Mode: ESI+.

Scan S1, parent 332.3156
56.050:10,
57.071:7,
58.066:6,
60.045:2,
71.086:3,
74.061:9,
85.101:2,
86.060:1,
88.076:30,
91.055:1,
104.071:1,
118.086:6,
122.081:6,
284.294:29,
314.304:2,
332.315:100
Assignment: Composition C19H42NO3+; not identified further. Likely class: Organonitrogen compounds. RT 6.2 min.
Peak assignments: 56.050 C3H6N+ | 57.071 C4H9+ | 58.066 C3H8N+ | 60.045 C2H6NO+ | 71.086 C5H11+ | 74.061 C3H8NO+ | 85.101 C6H13+ | 86.060 C4H8NO+ | 88.076 C4H10NO+ | 118.086 C5H12NO2+ | 122.081 C4H12NO3+ | 284.294 C18H38NO+ (loss of CH4O2) | 332.315 precursor

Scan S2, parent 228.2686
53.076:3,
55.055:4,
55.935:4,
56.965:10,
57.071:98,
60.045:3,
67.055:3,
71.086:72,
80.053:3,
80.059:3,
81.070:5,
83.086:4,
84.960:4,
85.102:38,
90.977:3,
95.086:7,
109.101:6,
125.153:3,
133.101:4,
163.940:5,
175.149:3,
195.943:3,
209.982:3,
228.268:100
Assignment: Composition C15H34N+; not identified further. Likely class: Organonitrogen compounds. RT 6.1 min.
Peak assignments: 55.055 C4H7+ (loss of C11H27N) | 57.071 C4H9+ (loss of C11H25N) | 71.086 C5H11+ (loss of C10H23N) | 85.102 C6H13+ (loss of C9H21N) | 228.268 precursor

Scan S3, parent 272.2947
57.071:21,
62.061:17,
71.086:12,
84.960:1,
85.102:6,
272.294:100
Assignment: C17H38NO+; most likely C17H37NO as [M+H]+. No structure assigned. RT 6.0 min.
Peak assignments: 57.071 C4H9+ | 62.061 C2H8NO+ | 71.086 C5H11+ | 85.102 C6H13+ (loss of C11H25NO) | 272.294 precursor
Ranked candidates for C17H37NO [M+H]+: CCCCCCCCCCCCCC(C)NCCO (in silico) (12%) | 2-pentadecoxyethanamine, CCCCCCCCCCCCCCCOCCN (10%) | something else (78%)

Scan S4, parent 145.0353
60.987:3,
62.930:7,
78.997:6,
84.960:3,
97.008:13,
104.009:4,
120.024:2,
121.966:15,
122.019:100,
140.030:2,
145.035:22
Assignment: Unknown. RT 6.2 min.

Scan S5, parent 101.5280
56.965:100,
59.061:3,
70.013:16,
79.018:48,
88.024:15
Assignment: No confident match or formula. RT 5.9 min.

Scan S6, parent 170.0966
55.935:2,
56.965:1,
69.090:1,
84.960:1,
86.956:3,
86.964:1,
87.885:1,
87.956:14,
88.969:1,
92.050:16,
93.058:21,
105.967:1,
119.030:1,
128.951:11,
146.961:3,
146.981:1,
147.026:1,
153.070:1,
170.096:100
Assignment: Composition C12H12N+; not identified further. Likely class: Benzene and substituted derivatives. RT 6.0 min.
Peak assignments: 92.050 C6H6N+ (loss of C6H6) | 93.058 C6H7N+• | 153.070 C12H9+ (loss of NH3) | 170.096 precursor

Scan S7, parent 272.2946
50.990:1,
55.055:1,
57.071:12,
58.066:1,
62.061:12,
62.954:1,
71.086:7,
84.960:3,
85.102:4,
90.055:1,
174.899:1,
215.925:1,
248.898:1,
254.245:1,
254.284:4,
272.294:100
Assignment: C17H38NO+; most likely C17H37NO as [M+H]+. No structure assigned. RT 6.3 min.
Peak assignments: 55.055 C4H7+ | 57.071 C4H9+ | 58.066 C3H8N+ | 62.061 C2H8NO+ | 71.086 C5H11+ | 85.102 C6H13+ (loss of C11H25NO) | 254.284 C17H36N+ (loss of H2O) | 272.294 precursor
Ranked candidates for C17H37NO [M+H]+: CCCCCCCCCCCCCC(C)NCCO (in silico) (12%) | 2-pentadecoxyethanamine, CCCCCCCCCCCCCCCOCCN (10%) | something else (78%)

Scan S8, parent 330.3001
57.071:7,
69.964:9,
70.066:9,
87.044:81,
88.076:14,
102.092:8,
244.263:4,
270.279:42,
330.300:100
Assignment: Composition C19H40NO3+; not identified further. RT 5.8 min.
Peak assignments: 57.071 C4H9+ | 70.066 C4H8N+ | 87.044 C4H7O2+ | 88.076 C4H10NO+ | 102.092 C5H12NO+ | 270.279 C17H36NO+ (loss of C2H4O2) | 330.300 precursor
Ranked candidates for C19H39NO3 [M+H]+: CCCCCCCCCCCCCN(CCO)CCOC(C)=O (in silico) (14%) | something else (86%)

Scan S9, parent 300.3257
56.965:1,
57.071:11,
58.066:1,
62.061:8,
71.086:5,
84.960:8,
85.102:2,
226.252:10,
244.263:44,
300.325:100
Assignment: C19H42NO+; most likely C19H41NO as [M+H]+. No structure assigned. Likely class: Organonitrogen compounds. RT 6.2 min.
Peak assignments: 57.071 C4H9+ | 62.061 C2H8NO+ | 71.086 C5H11+ | 244.263 C15H34NO+ (loss of C4H8) | 300.325 precursor

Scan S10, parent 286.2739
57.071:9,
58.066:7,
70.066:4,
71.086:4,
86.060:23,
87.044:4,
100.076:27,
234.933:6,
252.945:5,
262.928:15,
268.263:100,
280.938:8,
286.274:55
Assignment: C17H36NO2+; most likely C17H35NO2 as [M+H]+. No structure assigned. RT 5.7 min.
Peak assignments: 57.071 C4H9+ | 58.066 C3H8N+ | 71.086 C5H11+ | 86.060 C4H8NO+ | 87.044 C4H7O2+ (loss of C13H29N) | 100.076 C5H10NO+ (loss of C12H26O) | 268.263 C17H34NO+ (loss of H2O) | 286.274 precursor

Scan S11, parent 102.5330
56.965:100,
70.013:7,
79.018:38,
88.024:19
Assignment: No annotation. RT 6.1 min.

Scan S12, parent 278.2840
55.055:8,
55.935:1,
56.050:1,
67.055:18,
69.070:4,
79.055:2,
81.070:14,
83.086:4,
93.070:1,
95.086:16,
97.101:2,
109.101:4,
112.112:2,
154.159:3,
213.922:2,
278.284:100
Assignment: C19H36N+; most likely C19H35N as [M+H]+. No structure assigned. RT 5.8 min.
Peak assignments: 55.055 C4H7+ | 56.050 C3H6N+ | 67.055 C5H7+ | 69.070 C5H9+ | 79.055 C6H7+ (loss of C13H29N) | 81.070 C6H9+ (loss of C13H27N) | 83.086 C6H11+ (loss of C13H25N) | 93.070 C7H9+ (loss of C12H27N) | 95.086 C7H11+ (loss of C12H25N) | 97.101 C7H13+ (loss of C12H23N) | 109.101 C8H13+ (loss of C11H23N) | 112.112 C7H14N+ (loss of C12H22) | 154.159 C10H20N+ (loss of C9H16) | 278.284 precursor
Ranked candidates for C19H35N [M+H]+: 277D 2,5-Pyrrolidine trans, C=CCCCCCCCC1CCC(CCCCC=C)N1 (30%) | C=CCCCCCCCC1CCC2CCCCC(C)N12 (9%) | Perhexiline, C1CCC(C(CC2CCCCN2)C2CCCCC2)CC1 (6%) | something else (55%)

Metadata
Instrument: Q Exactive Plus
Method: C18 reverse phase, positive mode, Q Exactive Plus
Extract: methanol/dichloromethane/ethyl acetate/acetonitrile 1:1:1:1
Material: backyard soil
Setting: city: Blue Springs
State: MO
Title: Universtiy of Oklahoma USA soils 2019
Tags: soil, citizen science
